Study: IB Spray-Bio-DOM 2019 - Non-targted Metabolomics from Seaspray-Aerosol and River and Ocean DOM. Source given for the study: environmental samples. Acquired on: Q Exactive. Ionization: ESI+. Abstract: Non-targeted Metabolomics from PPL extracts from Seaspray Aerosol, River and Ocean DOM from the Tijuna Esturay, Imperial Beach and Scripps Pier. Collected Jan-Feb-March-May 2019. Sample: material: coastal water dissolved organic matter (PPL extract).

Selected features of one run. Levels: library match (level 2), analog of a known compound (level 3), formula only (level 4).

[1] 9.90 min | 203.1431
30-100% at m/z 203.143 [C14H19O+ (precursor)].
5-30% at m/z 79.054 [C6H7+], 81.070 [C6H9+], 83.049 [C5H7O+], 119.086 [C9H11+], 121.101 [C9H13+], 133.101 [C10H13+], 147.080 [C10H11O+], 161.096 [C11H13O+], 185.133 [C14H17+].
0-5% at m/z 105.070 [C8H9+], 143.086 [C11H11+], 145.101 [C11H13+], 147.117 [C11H15+], 157.101 [C12H13+], 161.132 [C12H17+], 170.109 [C13H14+•], 175.112 [C12H15O+].
-> Composition C14H19O+; not identified further.

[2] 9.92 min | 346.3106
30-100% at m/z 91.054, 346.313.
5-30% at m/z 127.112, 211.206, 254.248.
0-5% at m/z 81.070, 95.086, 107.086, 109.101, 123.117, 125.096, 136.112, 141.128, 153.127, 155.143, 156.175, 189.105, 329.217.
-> Unknown.

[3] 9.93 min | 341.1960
30-100% at m/z 207.102 [C12H15O3+], 235.097.
5-30% at m/z 85.029 [C4H5O2+], 113.023 [C5H5O3+], 145.050 [C6H9O4+], 197.154 [C12H21O2+], 253.107 [C13H17O5+], 267.122.
0-5% at m/z 127.075, 141.091 [C8H13O2+], 179.107.
-> C18H29O6+; most likely C18H28O6 as [M+H]+. No structure assigned.

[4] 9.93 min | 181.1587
30-100% at m/z 181.159 [C12H21O+ (precursor)].
5-30% at m/z 97.065 [C6H9O+], 107.086 [C8H11+], 111.081 [C7H11O+], 121.101 [C9H13+], 125.096 [C8H13O+].
0-5% at m/z 81.070 [C6H9+], 83.049 [C5H7O+], 83.086 [C6H11+], 93.070 [C7H9+], 95.086 [C7H11+], 116.972, 123.117 [C9H15+], 125.060, 135.117 [C10H15+], 139.112 [C9H15O+], 163.112, 163.148 [C12H19+].
-> Composition C12H21O+; not identified further.

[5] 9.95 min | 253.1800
30-100% at m/z 141.055 [C7H9O3+], 197.117 [C11H17O3+].
5-30% at m/z 95.086 [C7H11+], 109.065 [C7H9O+], 109.101 [C8H13+], 111.081 [C7H11O+], 119.086 [C9H11+], 123.044 [C7H7O2+], 123.081 [C8H11O+], 137.096 [C9H13O+], 151.075 [C9H11O2+], 167.107 [C10H15O2+], 169.086 [C9H13O3+], 179.107 [C11H15O2+], 179.143 [C12H19O+], 211.134 [C12H19O3+], 238.116, 253.180 [C15H25O3+ (precursor)].
-> C15H25O3+; most likely C15H24O3 as [M+H]+. No structure assigned.

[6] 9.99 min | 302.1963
30-100% at m/z 167.107 [C10H15O2+], 169.086 [C9H13O3+], 211.133 [C12H19O3+], 225.149 [C13H21O3+], 253.144 [C14H21O4+], 267.159 [C15H23O4+].
5-30% at m/z 95.086 [C7H11+], 97.065 [C6H9O+], 109.065 [C7H9O+], 111.080 [C7H11O+], 139.075 [C8H11O2+], 141.091 [C8H13O2+], 151.075 [C9H11O2+], 165.127 [C11H17O+], 179.143 [C12H19O+], 197.154 [C12H21O2+], 207.138 [C13H19O2+], 285.170 [C15H25O5+].
-> Composition C15H28NO5+; not identified further.

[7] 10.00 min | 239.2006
30-100% at m/z 81.070 [C6H9+], 83.086 [C6H11+], 89.060, 95.086 [C7H11+], 107.086 [C8H11+], 109.065 [C7H9O+], 109.101 [C8H13+], 113.060 [C6H9O2+], 119.086 [C9H11+], 121.101 [C9H13+], 123.080 [C8H11O+], 123.117 [C9H15+], 133.101, 147.117, 179.143 [C12H19O+], 221.190 [C15H25O+], 239.200 [C15H27O2+ (precursor)].
5-30% at m/z 221.115.
-> Composition C15H27O2+; not identified further.

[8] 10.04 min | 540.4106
30-100% at m/z 99.081 [C6H11O+], 115.075 [C6H11O2+], 157.123 [C9H17O2+].
5-30% at m/z 81.070 [C6H9+], 95.049 [C6H7O+], 95.086 [C7H11+], 97.065 [C6H9O+], 101.096 [C6H13O+], 107.086 [C8H11+], 109.065 [C7H9O+], 117.091 [C6H13O2+], 119.086 [C9H11+], 123.080 [C8H11O+], 175.133 [C9H19O3+], 215.164 [C12H23O3+].
0-5% at m/z 83.086 [C6H11+], 133.101 [C10H13+], 157.101 [C12H13+].
-> C27H58NO9+; most likely C27H54O9 as [M+NH4]+. No structure assigned. Likely class: Organooxygen compounds.
Ranked candidates for C27H54O9 [M+NH4]+: 0.20 C=CCOCC(C)OCC(C)OCC(C)OCC(C)OCC(C)OCC(C)OCC(C)OCC(C)O (in silico); 0.80 not listed

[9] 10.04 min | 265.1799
30-100% at m/z 265.180 [C16H25O3+ (precursor)].
5-30% at m/z 81.070 [C6H9+], 95.086 [C7H11+], 107.086 [C8H11+], 109.101 [C8H13+], 121.065 [C8H9O+], 121.101 [C9H13+], 145.101 [C11H13+], 153.055 [C8H9O3+], 173.096, 191.107 [C12H15O2+], 205.122 [C13H17O2+], 205.159 [C14H21O+], 209.117 [C12H17O3+], 223.133 [C13H19O3+], 233.118, 233.154 [C15H21O2+], 247.170 [C16H23O2+].
-> Composition C16H25O3+; not identified further.

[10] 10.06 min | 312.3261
30-100% at m/z 127.112 [C8H15O+], 155.143 [C10H19O+], 312.326 [C20H42NO+ (precursor)].
5-30% at m/z 85.065 [C5H9O+], 186.222 [C12H28N+].
0-5% at m/z 81.070, 95.086, 158.190 [C10H24N+], 210.120.
-> Composition C20H42NO+; not identified further. May be an in-source fragment.

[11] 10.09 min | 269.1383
30-100% at m/z 209.117 [C12H17O3+], 237.112 [C13H17O4+].
5-30% at m/z 111.044 [C6H7O2+], 115.039 [C5H7O3+], 153.054 [C8H9O3+], 181.049 [C9H9O4+], 181.122 [C11H17O2+], 191.106 [C12H15O2+].
0-5% at m/z 125.060, 163.111, 213.112, 219.101.
-> Composition C14H21O5+; not identified further.

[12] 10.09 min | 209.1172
30-100% at m/z 111.044 [C6H7O2+], 181.122 [C11H17O2+], 209.117 [C12H17O3+ (precursor)].
5-30% at m/z 83.049 [C5H7O+], 97.065 [C6H9O+], 107.049 [C7H7O+], 109.028 [C6H5O2+], 125.060 [C7H9O2+], 135.044 [C8H7O2+], 145.101 [C11H13+], 153.055 [C8H9O3+], 163.112 [C11H15O+], 191.107 [C12H15O2+].
0-5% at m/z 93.070 [C7H9+], 107.086 [C8H11+], 121.101 [C9H13+], 149.096 [C10H13O+], 193.086 [C11H13O3+].
-> Composition C12H17O3+; not identified further.

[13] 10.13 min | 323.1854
30-100% at m/z 291.159 [C17H23O4+], 305.175 [C18H25O4+], 323.186 [C18H27O5+ (precursor)].
5-30% at m/z 119.086 [C9H11+], 161.096 [C11H13O+], 207.101 [C12H15O3+], 231.138 [C15H19O2+], 239.128 [C13H19O4+], 245.154 [C16H21O2+], 249.113 [C14H17O4+].
0-5% at m/z 133.101 [C10H13+], 147.080 [C10H11O+], 179.107 [C11H15O2+], 189.091 [C12H13O2+], 203.107 [C13H15O2+], 217.159 [C15H21O+], 235.096 [C13H15O4+], 249.149 [C15H21O3+].
-> Composition C18H27O5+; not identified further.

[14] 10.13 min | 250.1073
30-100% at m/z 204.102 [C12H14NO2+], 222.113 [C12H16NO3+], 250.107 [C13H16NO4+ (precursor)].
5-30% at m/z 81.070 [C6H9+], 105.070 [C8H9+], 107.085 [C8H11+], 109.065 [C7H9O+], 147.081 [C10H11O+], 150.091 [C9H12NO+], 154.086 [C8H12NO2+], 176.106, 189.091 [C12H13O2+], 190.085, 194.117 [C11H16NO2+], 209.117, 209.153, 232.097 [C13H14NO3+], 234.156.
-> Composition C13H16NO4+; not identified further.

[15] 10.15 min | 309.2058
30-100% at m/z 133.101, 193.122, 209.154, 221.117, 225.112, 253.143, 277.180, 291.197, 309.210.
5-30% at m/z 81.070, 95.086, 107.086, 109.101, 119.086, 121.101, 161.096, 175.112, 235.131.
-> Unknown.

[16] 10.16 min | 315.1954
30-100% at m/z 187.112 [C13H15O+], 315.196 [C20H27O3+ (precursor)].
5-30% at m/z 199.112 [C14H15O+], 213.128 [C15H17O+], 227.143 [C16H19O+], 229.195, 269.190 [C19H25O+], 297.185.
0-5% at m/z 107.086 [C8H11+], 131.086 [C10H11+], 145.065 [C10H9O+], 147.081 [C10H11O+], 171.081 [C12H11O+], 173.096 [C12H13O+], 209.133 [C16H17+].
-> Tentative: 1,4a-dimethyl-9-oxo-7-propan-2-yl-3,4,10,10a-tetrahydro-2H-phenanthrene-1-carboxylic acid (C20H26O3, [M+H]+), C1CCC(C)(C(=O)O)C2CC(=O)c3cc(C(C)C)ccc3C12C, or a close isomer. (Lipids and lipid-like molecules > Prenol lipids)

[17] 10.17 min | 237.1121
30-100% at m/z 209.117 [C12H17O3+].
5-30% at m/z 93.070 [C7H9+], 95.086 [C7H11+], 107.086 [C8H11+], 109.101 [C8H13+], 111.044 [C6H7O2+], 121.101 [C9H13+], 125.060 [C7H9O2+], 135.117 [C10H15+], 145.101 [C11H13+], 149.096 [C10H13O+], 153.055 [C8H9O3+], 163.112 [C11H15O+], 177.127, 181.050 [C9H9O4+], 181.122 [C11H17O2+], 191.107 [C12H15O2+], 237.110 [C13H17O4+ (precursor)].
-> Composition C13H17O4+; not identified further.

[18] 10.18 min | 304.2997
30-100% at m/z 91.054 [C7H7+], 136.112 [C9H14N+], 304.300 [C21H38N+ (precursor)].
5-30% at m/z 212.237 [C14H30N+].
0-5% at m/z 85.101 [C6H13+], 156.175 [C10H22N+], 268.300.
-> Composition C21H38N+; not identified further. Likely class: Benzene and substituted derivatives.

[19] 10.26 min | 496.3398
30-100% at m/z 104.107 [C5H14NO+], 184.073 [C5H15NO4P+].
5-30% at m/z 86.097 [C5H12N+], 125.000 [C2H6O4P+], 478.329 [C24H49NO6P+], 496.340 [C24H51NO7P+ (precursor)].
-> lysophosphatidylcholine; LPC 16:0; C24H50NO7P; [M+H]+.

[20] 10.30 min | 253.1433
30-100% at m/z 193.122 [C12H17O2+], 221.117 [C13H17O3+].
5-30% at m/z 83.086 [C6H11+], 95.086 [C7H11+], 109.101 [C8H13+], 115.039 [C5H7O3+], 121.101 [C9H13+], 133.101 [C10H13+], 137.060 [C8H9O2+], 165.055 [C9H9O3+], 175.112 [C12H15O+], 179.107 [C11H15O2+], 193.159, 197.117 [C11H17O3+], 221.153, 235.169, 253.142 [C14H21O4+ (precursor)].
0-5% at m/z 119.086 [C9H11+].
-> Composition C14H21O4+; not identified further.

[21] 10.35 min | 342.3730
30-100% at m/z 186.222 [C12H28N+], 342.373 [C22H48NO+ (precursor)].
5-30% at m/z 83.086 [C6H11+], 97.101 [C7H13+].
0-5% at m/z 155.143, 156.147, 301.178.
-> Composition C22H48NO+; not identified further.

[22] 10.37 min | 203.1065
30-100% at m/z 161.096 [C11H13O+], 185.132, 203.107 [C13H15O2+ (precursor)].
5-30% at m/z 119.085 [C9H11+], 133.101 [C10H13+], 157.101 [C12H13+], 170.109, 175.112 [C12H15O+].
0-5% at m/z 105.070 [C8H9+], 161.132.
-> Composition C13H15O2+; not identified further.

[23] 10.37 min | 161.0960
30-100% at m/z 161.096 [C11H13O+ (precursor)].
5-30% at m/z 91.054 [C7H7+], 105.070 [C8H9+], 133.101 [C10H13+], 146.073 [C10H10O+•].
0-5% at m/z 79.054 [C6H7+], 93.070 [C7H9+], 115.054 [C9H7+], 117.070 [C9H9+], 118.078, 119.086 [C9H11+], 121.065 [C8H9O+], 128.062, 131.049 [C9H7O+], 131.086 [C10H11+], 133.065, 143.086 [C11H11+], 145.065 [C10H9O+].
-> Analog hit: 4-Phenyl-3-buten-2-one | CC(=O)C=Cc1ccccc1 | [M+H]+ | delta +14.0157 | +CH2. Likely C11H12O, observed as [M+H]+. Suggests one more CH2 (methylated form or homolog). The scaffold is a hypothesis. May be an in-source fragment of 22.

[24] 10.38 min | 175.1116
30-100% at m/z 175.112 [C12H15O+ (precursor)].
5-30% at m/z 105.070 [C8H9+], 119.086 [C9H11+], 121.065 [C8H9O+], 133.065 [C9H9O+], 133.101 [C10H13+], 142.078 [C11H10+•], 147.081 [C10H11O+], 147.117 [C11H15+], 157.101 [C12H13+], 160.088 [C11H12O+•].
0-5% at m/z 91.054 [C7H7+], 129.070 [C10H9+], 131.086 [C10H11+], 135.080 [C9H11O+], 141.070 [C11H9+], 145.065 [C10H9O+], 146.073 [C10H10O+•].
-> Composition C12H15O+; not identified further.

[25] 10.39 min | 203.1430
30-100% at m/z 185.132 [C14H17+], 203.143 [C14H19O+ (precursor)].
5-30% at m/z 157.101 [C12H13+], 161.096 [C11H13O+], 170.109 [C13H14+•].
0-5% at m/z 119.085 [C9H11+], 143.085, 155.085, 156.093, 159.117, 161.132 [C12H17+], 175.112 [C12H15O+].
-> Composition C14H19O+; not identified further.

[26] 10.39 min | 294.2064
30-100% at m/z 161.096 [C11H13O+], 203.107, 221.117 [C13H17O3+].
5-30% at m/z 165.055 [C9H9O3+], 175.112 [C12H15O+], 179.107 [C11H15O2+].
-> Composition C17H28NO3+; not identified further. Likely class: Benzene and substituted derivatives.

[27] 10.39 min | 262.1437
30-100% at m/z 165.055 [C9H9O3+], 221.117 [C13H17O3+].
5-30% at m/z 161.096 [C11H13O+], 179.107 [C11H15O2+].
0-5% at m/z 137.060 [C8H9O2+].
-> Composition C15H20NO3+; not identified further.

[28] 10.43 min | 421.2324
30-100% at m/z 146.982 [C2H5NaO4P+], 321.144 [C12H27NaO6P+], 421.233 [C18H39NaO7P+ (precursor)].
5-30% at m/z 203.044 [C6H13NaO4P+], 221.055 [C6H15NaO5P+].
0-5% at m/z 141.088 [C6H14NaO2+], 341.266.
-> C18H39NaO7P+; most likely C18H39O7P as [M+Na]+. No structure assigned. Likely class: Organic phosphoric acids and derivatives.
Ranked candidates for C18H39O7P [M+Na]+: 0.17 Tri(butoxyethyl)phosphate, CCCCOCCOP(=O)(OCCOCCCC)OCCOCCCC; 0.83 not listed

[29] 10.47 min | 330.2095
30-100% at m/z 169.105 [C10H17S+], 229.126 [C12H21O2S+].
5-30% at m/z 102.091 [C5H12NO+], 127.058 [C7H11S+], 135.117 [C10H15+], 186.131 [C10H20NS+], 246.153 [C12H24NO2S+], 270.189 [C15H28NOS+].
0-5% at m/z 90.055 [C3H8NO2+], 93.070, 113.042, 215.110 [C11H19O2S+], 330.212 [C17H32NO3S+ (precursor)].
-> C17H32NO3S+; most likely C17H31NO3S as [M+H]+. No structure assigned.
